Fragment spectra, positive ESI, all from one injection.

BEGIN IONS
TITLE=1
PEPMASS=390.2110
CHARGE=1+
151.1119 100 C10H15O+
133.1012 82
149.0234 34 C8H5O3+
105.0700 28 C8H9+
211.1330 27 C12H19O3+
91.0543 22 C7H7+
193.1225 15 C12H17O2+
93.0699 13 C7H9+
83.0493 11 C5H7O+
109.1012 10 C8H13+
86.0966 10
81.0700 9 C6H9+
89.0598 8 C4H9O2+
67.0545 8 C5H7+
331.1519 8
107.0855 7 C8H11+
175.1119 7 C12H15O+
121.0648 6 C8H9O+
END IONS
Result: Likely formula C18H28O8 ([M+NH4]+, ion C18H32NO8+). Confidence 0.99. Elutes at 5.0 min.

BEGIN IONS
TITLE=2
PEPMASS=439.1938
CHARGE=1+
439.1927 100 C20H32NaO9+ precursor
379.1732 72 C18H28NaO7+ (loss of C2H4O2)
319.1519 34 C16H24NaO5+
159.1170 30 C12H15+
177.1277 23 C12H17O+
271.1907 13 C15H27O4+
259.1307 13 C14H20NaO3+
107.0855 12 C8H11+
93.0700 11 C7H9+
119.0856 10 C9H11+
135.1171 9 C10H15+
121.1012 9 C9H13+
133.1014 9
131.0854 8 C10H11+
81.0699 8 C6H9+
237.1483 8 C14H21O3+
171.1384 8 C10H19O2+
227.2007 7 C14H27O2+
END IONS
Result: Likely formula C20H32O9 ([M+Na]+, ion C20H32NaO9+). Confidence 0.96. Elutes at 5.0 min.

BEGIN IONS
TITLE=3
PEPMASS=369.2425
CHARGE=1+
323.2368 100 C23H31O+ (loss of CH2O2)
171.1381 36 C10H19O2+
369.2390 35 C24H33O3+ precursor
145.1012 31 C11H13+
147.1169 28 C11H15+
95.0856 27 C7H11+
351.2327 25 C24H31O2+ (loss of H2O)
199.1482 25 C15H19+
97.0648 22 C6H9O+
109.0649 22 C7H9O+
161.1327 18 C12H17+
81.0701 17 C6H9+
107.0855 16 C8H11+
109.1013 15 C8H13+
133.1014 14
209.1331 14 C16H17+
305.2263 13 C23H29+ (loss of CH2O2 + H2O)
119.0857 13 C9H11+
END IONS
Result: Ion formula C24H33O3+; adduct and structure open. Another ion of the same compound would help confirm this. Confidence 0.96. Elutes at 5.1 min.

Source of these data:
Source: Homo sapiens
Acquired on: Q Exactive
Study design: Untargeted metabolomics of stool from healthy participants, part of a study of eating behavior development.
Method: C18 RP-UHPLC, Q Exactive, positive mode
Material: stool
Clinical group: healthy
Extract: ethanol-water (9:1)
Project: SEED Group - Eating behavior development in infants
